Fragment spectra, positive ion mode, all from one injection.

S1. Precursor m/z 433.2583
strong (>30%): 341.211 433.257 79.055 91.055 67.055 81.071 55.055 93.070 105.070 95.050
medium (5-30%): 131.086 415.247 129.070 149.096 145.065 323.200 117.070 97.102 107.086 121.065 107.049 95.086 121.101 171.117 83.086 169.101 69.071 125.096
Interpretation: The ion is C25H37O6+. Estimated probability 1.00. Energy setting: 27.5.
Assigned peaks: m/z 55.055 C4H7+; m/z 67.055 C5H7+; m/z 69.071 C5H9+; m/z 79.055 C6H7+; m/z 81.071 C6H9+; m/z 83.086 C6H11+; m/z 91.055 C7H7+; m/z 93.070 C7H9+; m/z 95.050 C6H7O+; m/z 95.086 C7H11+; m/z 97.102 C7H13+; m/z 105.070 C8H9+; m/z 107.049 C7H7O+; m/z 107.086 C8H11+; m/z 117.070 C9H9+; m/z 121.065 C8H9O+; m/z 121.101 C9H13+; m/z 125.096 C8H13O+; m/z 129.070 C10H9+; m/z 131.086 C10H11+; m/z 145.065 C10H9O+; m/z 149.096 C10H13O+; m/z 169.101 C13H13+; m/z 171.117 C13H15+; m/z 323.200 C22H27O2+ (C3H10O4 lost); m/z 341.211 C22H29O3+ (C3H8O3 lost); m/z 415.247 C25H35O5+ (H2O lost); m/z 433.257 C25H37O6+ precursor

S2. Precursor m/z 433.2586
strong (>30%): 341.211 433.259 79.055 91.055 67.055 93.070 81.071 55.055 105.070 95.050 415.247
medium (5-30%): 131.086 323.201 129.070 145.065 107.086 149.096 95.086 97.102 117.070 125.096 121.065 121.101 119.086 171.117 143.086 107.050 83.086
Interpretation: The ion is C25H37O6+. Estimated probability 1.00. Energy setting: 27.5.
Assigned peaks: m/z 55.055 C4H7+; m/z 67.055 C5H7+; m/z 79.055 C6H7+; m/z 81.071 C6H9+; m/z 83.086 C6H11+; m/z 91.055 C7H7+; m/z 93.070 C7H9+; m/z 95.050 C6H7O+; m/z 95.086 C7H11+; m/z 97.102 C7H13+; m/z 105.070 C8H9+; m/z 107.050 C7H7O+; m/z 107.086 C8H11+; m/z 117.070 C9H9+; m/z 119.086 C9H11+; m/z 121.065 C8H9O+; m/z 121.101 C9H13+; m/z 125.096 C8H13O+; m/z 129.070 C10H9+; m/z 131.086 C10H11+; m/z 143.086 C11H11+; m/z 145.065 C10H9O+; m/z 149.096 C10H13O+; m/z 171.117 C13H15+; m/z 323.201 C22H27O2+ (C3H10O4 lost); m/z 341.211 C22H29O3+ (C3H8O3 lost); m/z 415.247 C25H35O5+ (H2O lost); m/z 433.259 C25H37O6+ precursor

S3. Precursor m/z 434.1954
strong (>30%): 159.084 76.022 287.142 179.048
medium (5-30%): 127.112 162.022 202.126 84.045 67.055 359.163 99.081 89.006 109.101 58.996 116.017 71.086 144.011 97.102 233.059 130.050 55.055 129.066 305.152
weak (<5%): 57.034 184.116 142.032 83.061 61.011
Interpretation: Ion C18H32N3O7S+, likely [M+H]+ of C18H31N3O7S; structure open. Likely class: Carboxylic acids and derivatives. Estimated probability 0.97. Energy setting: 27.5.
Assigned peaks: m/z 55.055 C4H7+; m/z 57.034 C3H5O+; m/z 58.996 C2H3S+; m/z 67.055 C5H7+; m/z 71.086 C5H11+; m/z 76.022 C2H6NS+; m/z 84.045 C4H6NO+; m/z 89.006 C3H5OS+; m/z 97.102 C7H13+; m/z 99.081 C6H11O+; m/z 109.101 C8H13+; m/z 116.017 C4H6NOS+; m/z 127.112 C8H15O+; m/z 129.066 C5H9N2O2+; m/z 130.050 C5H8NO3+; m/z 142.032 C6H8NOS+; m/z 144.011 C5H6NO2S+; m/z 159.084 C8H15OS+; m/z 162.022 C5H8NO3S+; m/z 184.116 C10H18NS+; m/z 202.126 C10H20NOS+; m/z 233.059 C8H13N2O4S+; m/z 287.142 C13H23N2O3S+ (C5H9NO4 lost); m/z 359.163 C16H27N2O5S+ (C2H5NO2 lost)
Chance of each structure for C18H31N3O7S [M+H]+: CCCCCC(=O)CCSCC(NC(=O)CCC(N)C(=O)O)C(=O)NCC(=O)O (in silico), p=0.21; none of these, p=0.79

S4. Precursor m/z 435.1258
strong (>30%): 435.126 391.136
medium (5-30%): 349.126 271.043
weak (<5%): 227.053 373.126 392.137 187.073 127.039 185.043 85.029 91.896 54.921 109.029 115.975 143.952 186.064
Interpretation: Ion C19H24NaO10+, likely [M+Na]+ of C19H24O10; structure open. Estimated probability 0.98. Energy setting: 27.5.
Assigned peaks: m/z 227.053 C8H12NaO6+; m/z 271.043 C9H12NaO8+ (C10H12O2 lost); m/z 349.126 C16H22NaO7+ (C3H2O3 lost); m/z 391.136 C18H24NaO8+ (CO2 lost); m/z 435.126 C19H24NaO10+ precursor
Chance of each structure for C19H24O10 [M+Na]+: C=CCc1ccc(OC2OC(COC(=O)CC(=O)O)C(O)C(O)C2O)c(OC)c1, p=0.45; none of these, p=0.55

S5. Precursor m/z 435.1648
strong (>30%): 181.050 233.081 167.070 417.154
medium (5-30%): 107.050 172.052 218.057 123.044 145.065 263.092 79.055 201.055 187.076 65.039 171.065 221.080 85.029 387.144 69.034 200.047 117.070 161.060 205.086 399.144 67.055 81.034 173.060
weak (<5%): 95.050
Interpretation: Ion C22H27O9+, likely [M+H]+ of C22H26O9; structure open. Likely class: Furanoid lignans. Estimated probability 0.99. Energy setting: 27.5.
Assigned peaks: m/z 65.039 C5H5+; m/z 67.055 C5H7+; m/z 69.034 C4H5O+; m/z 79.055 C6H7+; m/z 81.034 C5H5O+; m/z 85.029 C4H5O2+; m/z 95.050 C6H7O+; m/z 107.050 C7H7O+; m/z 117.070 C9H9+; m/z 123.044 C7H7O2+; m/z 145.065 C10H9O+; m/z 161.060 C10H9O2+; m/z 167.070 C9H11O3+; m/z 171.065 C8H11O4+; m/z 172.052 C11H8O2+•; m/z 173.060 C11H9O2+; m/z 181.050 C9H9O4+; m/z 187.076 C12H11O2+; m/z 201.055 C12H9O3+; m/z 205.086 C12H13O3+; m/z 218.057 C12H10O4+•; m/z 221.080 C12H13O4+; m/z 233.081 C13H13O4+; m/z 263.092 C14H15O5+ (C8H12O4 lost); m/z 387.144 C21H23O7+ (CH4O2 lost); m/z 399.144 C22H23O7+ (2 H2O lost); m/z 417.154 C22H25O8+ (H2O lost)
Chance of each structure for C22H26O9 [M+H]+: Ciwujiatone, COc1cc(C(=O)C2COC(c3cc(OC)c(O)c(OC)c3)C2CO)cc(OC)c1O, p=0.45; none of these, p=0.55

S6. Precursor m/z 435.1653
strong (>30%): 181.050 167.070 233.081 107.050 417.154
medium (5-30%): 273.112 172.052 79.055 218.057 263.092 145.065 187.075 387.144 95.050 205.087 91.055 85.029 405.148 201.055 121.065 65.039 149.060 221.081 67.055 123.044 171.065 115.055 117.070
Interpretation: Ion C22H27O9+, likely [M+H]+ of C22H26O9; structure open. Likely class: Furanoid lignans. Estimated probability 0.98. Energy setting: 27.5.
Assigned peaks: m/z 65.039 C5H5+; m/z 67.055 C5H7+; m/z 79.055 C6H7+; m/z 85.029 C4H5O2+; m/z 91.055 C7H7+; m/z 95.050 C6H7O+; m/z 107.050 C7H7O+; m/z 115.055 C9H7+; m/z 117.070 C9H9+; m/z 121.065 C8H9O+; m/z 123.044 C7H7O2+; m/z 145.065 C10H9O+; m/z 149.060 C9H9O2+; m/z 167.070 C9H11O3+; m/z 171.065 C8H11O4+; m/z 172.052 C11H8O2+•; m/z 181.050 C9H9O4+; m/z 187.075 C12H11O2+; m/z 201.055 C12H9O3+; m/z 205.087 C12H13O3+; m/z 218.057 C12H10O4+•; m/z 221.081 C12H13O4+; m/z 233.081 C13H13O4+; m/z 263.092 C14H15O5+ (C8H12O4 lost); m/z 273.112 C16H17O4+ (C6H10O5 lost); m/z 387.144 C21H23O7+ (CH4O2 lost); m/z 417.154 C22H25O8+ (H2O lost)
Chance of each structure for C22H26O9 [M+H]+: Ciwujiatone, COc1cc(C(=O)C2COC(c3cc(OC)c(O)c(OC)c3)C2CO)cc(OC)c1O, p=0.45; none of these, p=0.55

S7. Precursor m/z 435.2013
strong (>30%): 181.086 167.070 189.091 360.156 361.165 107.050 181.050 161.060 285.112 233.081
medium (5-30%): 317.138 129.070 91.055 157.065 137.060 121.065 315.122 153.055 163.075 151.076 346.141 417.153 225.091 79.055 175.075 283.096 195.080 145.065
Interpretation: The ion is C23H31O8+. Estimated probability 0.99. Energy setting: 27.5.
Assigned peaks: m/z 79.055 C6H7+; m/z 91.055 C7H7+; m/z 107.050 C7H7O+; m/z 121.065 C8H9O+; m/z 129.070 C10H9+; m/z 137.060 C8H9O2+; m/z 145.065 C10H9O+; m/z 151.076 C9H11O2+; m/z 153.055 C8H9O3+; m/z 157.065 C11H9O+; m/z 161.060 C10H9O2+; m/z 163.075 C10H11O2+; m/z 167.070 C9H11O3+; m/z 175.075 C11H11O2+; m/z 181.050 C9H9O4+; m/z 181.086 C10H13O3+; m/z 189.091 C12H13O2+; m/z 195.080 C14H11O+; m/z 225.091 C15H13O2+; m/z 233.081 C13H13O4+; m/z 285.112 C17H17O4+ (C6H14O4 lost); m/z 315.122 C18H19O5+ (C5H12O3 lost); m/z 317.138 C18H21O5+ (C5H10O3 lost); m/z 346.141 C19H22O6+•; m/z 360.156 C20H24O6+•; m/z 361.165 C20H25O6+ (C3H6O2 lost)

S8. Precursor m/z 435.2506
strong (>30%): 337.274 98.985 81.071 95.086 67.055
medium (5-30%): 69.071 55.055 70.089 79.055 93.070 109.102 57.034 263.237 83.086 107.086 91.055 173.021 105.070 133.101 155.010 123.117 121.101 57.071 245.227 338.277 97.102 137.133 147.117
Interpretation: Ion C21H40O7P+, likely [M+H]+ of C21H39O7P; structure open. Likely class: Glycerophospholipids. Estimated probability 0.93. Energy setting: 27.5.
Assigned peaks: m/z 55.055 C4H7+; m/z 57.034 C3H5O+; m/z 57.071 C4H9+; m/z 67.055 C5H7+; m/z 69.071 C5H9+; m/z 79.055 C6H7+; m/z 81.071 C6H9+; m/z 83.086 C6H11+; m/z 91.055 C7H7+; m/z 93.070 C7H9+; m/z 95.086 C7H11+; m/z 97.102 C7H13+; m/z 98.985 H4O4P+; m/z 105.070 C8H9+; m/z 107.086 C8H11+; m/z 109.102 C8H13+; m/z 121.101 C9H13+; m/z 123.117 C9H15+; m/z 133.101 C10H13+; m/z 137.133 C10H17+; m/z 147.117 C11H15+; m/z 155.010 C3H8O5P+; m/z 173.021 C3H10O6P+; m/z 245.227 C18H29+ (C3H11O7P lost); m/z 263.237 C18H31O+ (C3H9O6P lost); m/z 337.274 C21H37O3+ (H3PO4 lost)

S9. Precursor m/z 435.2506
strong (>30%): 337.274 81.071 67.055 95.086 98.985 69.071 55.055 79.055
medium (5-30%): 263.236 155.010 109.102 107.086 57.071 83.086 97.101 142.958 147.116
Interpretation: Ion C21H40O7P+, likely [M+H]+ of C21H39O7P; structure open. Likely class: Glycerophospholipids. Estimated probability 0.91. Energy setting: 27.5.
Assigned peaks: m/z 55.055 C4H7+; m/z 57.071 C4H9+; m/z 67.055 C5H7+; m/z 69.071 C5H9+; m/z 79.055 C6H7+; m/z 81.071 C6H9+; m/z 83.086 C6H11+; m/z 95.086 C7H11+; m/z 97.101 C7H13+; m/z 98.985 H4O4P+; m/z 107.086 C8H11+; m/z 109.102 C8H13+; m/z 147.116 C11H15+; m/z 155.010 C3H8O5P+; m/z 263.236 C18H31O+ (C3H9O6P lost); m/z 337.274 C21H37O3+ (H3PO4 lost)

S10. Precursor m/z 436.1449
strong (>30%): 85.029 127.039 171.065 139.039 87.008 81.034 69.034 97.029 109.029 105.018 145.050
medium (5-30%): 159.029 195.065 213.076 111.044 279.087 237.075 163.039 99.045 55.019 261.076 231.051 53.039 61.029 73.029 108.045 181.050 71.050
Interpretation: Ion C17H26NO12+, likely [M+NH4]+ of C17H22O12; structure open. Likely class: Organooxygen compounds. Estimated probability 0.99. Energy setting: 27.5.
Assigned peaks: m/z 53.039 C4H5+; m/z 55.019 C3H3O+; m/z 61.029 C2H5O2+; m/z 69.034 C4H5O+; m/z 71.050 C4H7O+; m/z 73.029 C3H5O2+; m/z 81.034 C5H5O+; m/z 85.029 C4H5O2+; m/z 87.008 C3H3O3+; m/z 97.029 C5H5O2+; m/z 99.045 C5H7O2+; m/z 105.018 C3H5O4+; m/z 109.029 C6H5O2+; m/z 111.044 C6H7O2+; m/z 127.039 C6H7O3+; m/z 139.039 C7H7O3+; m/z 145.050 C6H9O4+; m/z 159.029 C6H7O5+; m/z 163.039 C9H7O3+; m/z 171.065 C8H11O4+; m/z 181.050 C9H9O4+; m/z 195.065 C10H11O4+; m/z 213.076 C10H13O5+; m/z 231.051 C9H11O7+; m/z 237.075 C12H13O5+ (C5H13NO7 lost); m/z 261.076 C14H13O5+ (C3H13NO7 lost); m/z 279.087 C14H15O6+ (C3H11NO6 lost)
Chance of each structure for C17H22O12 [M+NH4]+: COc1cc(OC2OC(COC(=O)CC(=O)O)C(O)C(O)C2O)cc(OC)c1O (in silico), p=0.20; none of these, p=0.80

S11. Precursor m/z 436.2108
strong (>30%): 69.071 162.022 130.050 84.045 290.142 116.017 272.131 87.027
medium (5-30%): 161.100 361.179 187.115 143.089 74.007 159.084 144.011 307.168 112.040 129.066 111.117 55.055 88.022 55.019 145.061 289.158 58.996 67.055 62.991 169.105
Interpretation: Ion C18H34N3O7S+, likely [M+H]+ of C18H33N3O7S; structure open. Likely class: Carboxylic acids and derivatives. Estimated probability 0.96. Energy setting: 27.5.
Assigned peaks: m/z 55.019 C3H3O+; m/z 55.055 C4H7+; m/z 58.996 C2H3S+; m/z 62.991 CH3OS+; m/z 67.055 C5H7+; m/z 69.071 C5H9+; m/z 74.007 C2H4NS+; m/z 84.045 C4H6NO+; m/z 87.027 C4H7S+; m/z 88.022 C3H6NS+; m/z 111.117 C8H15+; m/z 112.040 C5H6NO2+; m/z 116.017 C4H6NOS+; m/z 129.066 C5H9N2O2+; m/z 130.050 C5H8NO3+; m/z 143.089 C8H15S+; m/z 144.011 C5H6NO2S+; m/z 145.061 C5H9N2O3+; m/z 159.084 C8H15OS+; m/z 161.100 C8H17OS+; m/z 162.022 C5H8NO3S+; m/z 169.105 C10H17S+; m/z 187.115 C10H19OS+; m/z 272.131 C13H22NO3S+ (C5H12N2O4 lost); m/z 289.158 C13H25N2O3S+ (C5H9NO4 lost); m/z 290.142 C13H24NO4S+ (C5H10N2O3 lost); m/z 307.168 C13H27N2O4S+ (C5H7NO3 lost); m/z 361.179 C16H29N2O5S+ (C2H5NO2 lost)

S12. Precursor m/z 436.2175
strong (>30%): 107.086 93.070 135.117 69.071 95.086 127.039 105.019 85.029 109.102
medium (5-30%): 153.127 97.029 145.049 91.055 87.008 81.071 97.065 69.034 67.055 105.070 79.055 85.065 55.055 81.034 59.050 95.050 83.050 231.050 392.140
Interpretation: Level 3: related to the [M+NH4]+ ion of 2-[(2E)-4-hydroxy-3,7-dimethylocta-2,6-dienoxy]-6-(hydroxymethyl)oxane-3,4,5-triol, CC(C)=CCC(O)C(C)=CCOC1OC(CO)C(O)C(O)C1O, with +C3H2O3 (+86.0004 Da). Likely C19H30O10, observed as [M+NH4]+. Likely change: a malonyl group added. The link is tentative. Energy setting: 27.5.
Assigned peaks: m/z 55.055 C4H7+; m/z 59.050 C3H7O+; m/z 67.055 C5H7+; m/z 69.034 C4H5O+; m/z 69.071 C5H9+; m/z 79.055 C6H7+; m/z 81.034 C5H5O+; m/z 81.071 C6H9+; m/z 83.050 C5H7O+; m/z 85.029 C4H5O2+; m/z 85.065 C5H9O+; m/z 91.055 C7H7+; m/z 93.070 C7H9+; m/z 95.050 C6H7O+; m/z 95.086 C7H11+; m/z 97.029 C5H5O2+; m/z 97.065 C6H9O+; m/z 105.070 C8H9+; m/z 107.086 C8H11+; m/z 109.102 C8H13+; m/z 127.039 C6H7O3+; m/z 135.117 C10H15+; m/z 145.049 C6H9O4+; m/z 153.127 C10H17O+; m/z 231.050 C9H11O7+

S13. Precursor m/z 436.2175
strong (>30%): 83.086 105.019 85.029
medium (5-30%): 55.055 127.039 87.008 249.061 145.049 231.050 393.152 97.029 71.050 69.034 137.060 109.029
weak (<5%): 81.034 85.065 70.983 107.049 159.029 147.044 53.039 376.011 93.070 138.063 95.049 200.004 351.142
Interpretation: Ion C19H34NO10+, likely [M+NH4]+ of C19H30O10; structure open. Estimated probability 0.97. Energy setting: 27.5.
Assigned peaks: m/z 55.055 C4H7+; m/z 69.034 C4H5O+; m/z 71.050 C4H7O+; m/z 81.034 C5H5O+; m/z 83.086 C6H11+; m/z 85.029 C4H5O2+; m/z 85.065 C5H9O+; m/z 87.008 C3H3O3+; m/z 97.029 C5H5O2+; m/z 105.019 C3H5O4+; m/z 109.029 C6H5O2+; m/z 127.039 C6H7O3+; m/z 137.060 C8H9O2+; m/z 145.049 C6H9O4+; m/z 231.050 C9H11O7+; m/z 249.061 C9H13O8+ (C10H21NO2 lost)
Chance of each structure for C19H30O10 [M+NH4]+: CC(C)C1=C(OC2OC(COC(=O)CC(=O)O)C(O)C(O)C2O)CC(C)(O)CC1, p=0.15; CC(C)C1=CC(OC2OC(COC(=O)CC(=O)O)C(O)C(O)C2O)C(C)(O)CC1, p=0.15; none of these, p=0.70

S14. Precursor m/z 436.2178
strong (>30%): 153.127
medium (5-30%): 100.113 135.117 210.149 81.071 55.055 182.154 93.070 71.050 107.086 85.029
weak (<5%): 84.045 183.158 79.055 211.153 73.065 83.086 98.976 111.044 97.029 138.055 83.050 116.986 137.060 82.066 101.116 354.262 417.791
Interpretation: The ion is C19H34NO10+. Estimated probability 1.00. Energy setting: 27.5.
Assigned peaks: m/z 55.055 C4H7+; m/z 71.050 C4H7O+; m/z 73.065 C4H9O+; m/z 79.055 C6H7+; m/z 81.071 C6H9+; m/z 83.086 C6H11+; m/z 85.029 C4H5O2+; m/z 93.070 C7H9+; m/z 97.029 C5H5O2+; m/z 107.086 C8H11+; m/z 111.044 C6H7O2+; m/z 135.117 C10H15+; m/z 153.127 C10H17O+; m/z 182.154 C11H20NO+; m/z 210.149 C12H20NO2+

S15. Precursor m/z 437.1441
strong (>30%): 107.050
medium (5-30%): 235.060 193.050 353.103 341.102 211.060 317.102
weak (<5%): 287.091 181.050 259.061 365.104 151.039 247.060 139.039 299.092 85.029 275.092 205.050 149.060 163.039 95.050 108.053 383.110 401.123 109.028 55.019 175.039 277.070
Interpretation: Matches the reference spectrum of Nothofagin. Formula C21H24O10, ion [M+H]+, structure O=C(CCc1ccc(O)cc1)c1c(O)cc(O)c(C2OC(CO)C(O)C(O)C2O)c1O. Ambiguous: Phloridzin (O=C(CCc1ccc(O)cc1)c1c(O)cc(O)cc1OC1OC(CO)C(O)C(O)C1O) fits too. (Phenylpropanoids and polyketides / Linear 1,3-diarylpropanoids). Energy setting: 27.5.
Assigned peaks: m/z 55.019 C3H3O+; m/z 85.029 C4H5O2+; m/z 95.050 C6H7O+; m/z 107.050 C7H7O+; m/z 109.028 C6H5O2+; m/z 139.039 C7H7O3+; m/z 149.060 C9H9O2+; m/z 151.039 C8H7O3+; m/z 163.039 C9H7O3+; m/z 175.039 C10H7O3+; m/z 181.050 C9H9O4+; m/z 193.050 C10H9O4+; m/z 205.050 C11H9O4+; m/z 211.060 C10H11O5+; m/z 235.060 C12H11O5+; m/z 247.060 C13H11O5+ (C8H14O5 lost); m/z 275.092 C15H15O5+ (C6H10O5 lost); m/z 277.070 C14H13O6+ (C7H12O4 lost); m/z 287.091 C16H15O5+ (C5H10O5 lost); m/z 299.092 C17H15O5+ (C4H10O5 lost); m/z 317.102 C17H17O6+ (C4H8O4 lost); m/z 341.102 C19H17O6+ (C2H8O4 lost); m/z 353.103 C20H17O6+ (CH8O4 lost); m/z 401.123 C21H21O8+ (2 H2O lost)

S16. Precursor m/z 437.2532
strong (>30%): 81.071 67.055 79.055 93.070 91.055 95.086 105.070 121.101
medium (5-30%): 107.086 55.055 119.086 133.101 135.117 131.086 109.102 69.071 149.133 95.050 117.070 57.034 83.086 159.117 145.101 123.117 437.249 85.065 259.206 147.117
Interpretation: The ion is C24H37O7+. Estimated probability 0.95. Energy setting: 27.5.
Assigned peaks: m/z 55.055 C4H7+; m/z 57.034 C3H5O+; m/z 67.055 C5H7+; m/z 69.071 C5H9+; m/z 79.055 C6H7+; m/z 81.071 C6H9+; m/z 83.086 C6H11+; m/z 85.065 C5H9O+; m/z 91.055 C7H7+; m/z 93.070 C7H9+; m/z 95.050 C6H7O+; m/z 95.086 C7H11+; m/z 105.070 C8H9+; m/z 107.086 C8H11+; m/z 109.102 C8H13+; m/z 117.070 C9H9+; m/z 119.086 C9H11+; m/z 121.101 C9H13+; m/z 123.117 C9H15+; m/z 131.086 C10H11+; m/z 133.101 C10H13+; m/z 135.117 C10H15+; m/z 145.101 C11H13+; m/z 147.117 C11H15+; m/z 149.133 C11H17+; m/z 159.117 C12H15+; m/z 259.206 C18H27O+ (C6H10O6 lost); m/z 437.249 C24H37O7+ precursor

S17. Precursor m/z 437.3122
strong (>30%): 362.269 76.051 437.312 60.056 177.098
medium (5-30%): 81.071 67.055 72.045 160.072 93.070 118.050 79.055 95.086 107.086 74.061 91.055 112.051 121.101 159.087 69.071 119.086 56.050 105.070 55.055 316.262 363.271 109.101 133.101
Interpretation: Ion C23H41N4O4+, likely [M+H]+ of C23H40N4O4; structure open. Likely class: Carboxylic acids and derivatives. Estimated probability 0.98. Energy setting: 27.5.
Assigned peaks: m/z 55.055 C4H7+; m/z 56.050 C3H6N+; m/z 67.055 C5H7+; m/z 69.071 C5H9+; m/z 72.045 C3H6NO+; m/z 74.061 C3H8NO+; m/z 79.055 C6H7+; m/z 81.071 C6H9+; m/z 91.055 C7H7+; m/z 93.070 C7H9+; m/z 95.086 C7H11+; m/z 105.070 C8H9+; m/z 107.086 C8H11+; m/z 109.101 C8H13+; m/z 112.051 C4H6N3O+; m/z 118.050 C4H8NO3+; m/z 119.086 C9H11+; m/z 121.101 C9H13+; m/z 133.101 C10H13+; m/z 159.087 C5H11N4O2+; m/z 160.072 C5H10N3O3+; m/z 177.098 C5H13N4O3+; m/z 362.269 C22H36NO3+ (CH5N3O lost); m/z 437.312 C23H41N4O4+ precursor

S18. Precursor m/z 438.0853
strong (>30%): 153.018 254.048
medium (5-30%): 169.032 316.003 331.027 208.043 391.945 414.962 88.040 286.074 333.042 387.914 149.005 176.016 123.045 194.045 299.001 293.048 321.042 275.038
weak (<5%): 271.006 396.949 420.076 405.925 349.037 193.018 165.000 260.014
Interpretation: The ion is C19H20NO9S+. Estimated probability 0.97. Energy setting: 27.5.
Assigned peaks: m/z 88.040 C3H6NO2+; m/z 123.045 C7H7O2+; m/z 149.005 C8H5OS+; m/z 153.018 C7H5O4+; m/z 169.032 C8H9O2S+; m/z 176.016 C9H6NOS+; m/z 194.045 C9H8NO4+; m/z 208.043 C10H10NO2S+; m/z 254.048 C11H12NO4S+ (C8H8O5 lost); m/z 275.038 C14H11O4S+ (C5H9NO5 lost); m/z 286.074 C12H16NO5S+ (C7H4O4 lost); m/z 293.048 C14H13O5S+ (C5H7NO4 lost); m/z 316.003 C15H8O6S+•; m/z 321.042 C15H13O6S+ (C4H7NO3 lost); m/z 331.027 C16H11O6S+ (C3H9NO3 lost); m/z 333.042 C16H13O6S+ (C3H7NO3 lost)

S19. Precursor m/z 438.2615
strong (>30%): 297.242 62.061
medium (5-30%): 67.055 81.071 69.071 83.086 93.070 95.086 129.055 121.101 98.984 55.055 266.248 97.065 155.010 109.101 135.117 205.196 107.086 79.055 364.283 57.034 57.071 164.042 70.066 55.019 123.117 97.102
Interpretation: LPE 15:1, C20H40NO7P, [M+H]+; lysophosphatidylethanolamine by its class-specific fragments. Energy setting: 27.5.
Assigned peaks: m/z 55.019 C3H3O+; m/z 55.055 C4H7+; m/z 57.034 C3H5O+; m/z 57.071 C4H9+; m/z 62.061 C2H8NO+; m/z 67.055 C5H7+; m/z 69.071 C5H9+; m/z 70.066 C4H8N+; m/z 79.055 C6H7+; m/z 81.071 C6H9+; m/z 83.086 C6H11+; m/z 93.070 C7H9+; m/z 95.086 C7H11+; m/z 97.065 C6H9O+; m/z 97.102 C7H13+; m/z 98.984 H4O4P+; m/z 107.086 C8H11+; m/z 109.101 C8H13+; m/z 121.101 C9H13+; m/z 123.117 C9H15+; m/z 129.055 C6H9O3+; m/z 135.117 C10H15+; m/z 155.010 C3H8O5P+; m/z 205.196 C15H25+; m/z 266.248 C17H32NO+ (C3H9O6P lost); m/z 297.242 C18H33O3+ (C2H8NO4P lost)

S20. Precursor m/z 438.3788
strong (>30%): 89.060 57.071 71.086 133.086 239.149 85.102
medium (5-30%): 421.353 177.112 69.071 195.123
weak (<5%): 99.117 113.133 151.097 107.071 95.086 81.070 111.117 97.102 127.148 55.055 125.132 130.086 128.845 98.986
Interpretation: Ion C23H52NO6+, likely [M+NH4]+ of C23H48O6; structure open. Likely class: Organooxygen compounds. Estimated probability 0.99. Energy setting: 27.5.
Assigned peaks: m/z 57.071 C4H9+; m/z 69.071 C5H9+; m/z 71.086 C5H11+; m/z 85.102 C6H13+; m/z 99.117 C7H15+; m/z 113.133 C8H17+; m/z 195.123 C8H19O5+; m/z 239.149 C10H23O6+ (C13H29N lost); m/z 421.353 C23H49O6+ (NH3 lost)
Chance of each structure for C23H48O6 [M+NH4]+: 2-[2-[2-[2-(2-tridecoxyethoxy)ethoxy]ethoxy]ethoxy]ethanol, CCCCCCCCCCCCCOCCOCCOCCOCCOCCO, p=0.30; none of these, p=0.70

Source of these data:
Study organism: Indigofera bungeana
Mass spectrometer: Q Exactive
Data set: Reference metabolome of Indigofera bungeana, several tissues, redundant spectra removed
